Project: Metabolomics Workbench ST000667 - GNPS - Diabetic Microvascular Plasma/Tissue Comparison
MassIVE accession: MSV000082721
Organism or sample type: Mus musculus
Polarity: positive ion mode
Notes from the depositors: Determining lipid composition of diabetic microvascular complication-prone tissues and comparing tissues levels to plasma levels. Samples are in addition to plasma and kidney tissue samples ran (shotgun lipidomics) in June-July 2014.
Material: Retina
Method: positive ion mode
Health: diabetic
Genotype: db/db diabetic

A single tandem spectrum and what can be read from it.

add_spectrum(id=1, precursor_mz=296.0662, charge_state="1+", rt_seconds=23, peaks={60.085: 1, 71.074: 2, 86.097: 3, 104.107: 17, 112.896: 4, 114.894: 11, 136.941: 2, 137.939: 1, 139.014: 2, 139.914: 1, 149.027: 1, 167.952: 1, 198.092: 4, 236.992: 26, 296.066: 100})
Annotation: Glycero-3-phosphocholine, C[N+](C)(C)CCOP(=O)([O-])OCC(O)CO; C8H20NO6P, [M+K]+. No standard was run.
Peaks: 86.097 C5H12N+; 104.107 C5H14NO+ choline; 236.992 C5H11KO6P+ (C3H9N lost); 296.066 precursor
Structure candidates for C8H20NO6P [M+K]+, most likely first: Glycero-3-phosphocholine, C[N+](C)(C)CCOP(=O)([O-])OCC(O)CO, p=91%; other, p=9%
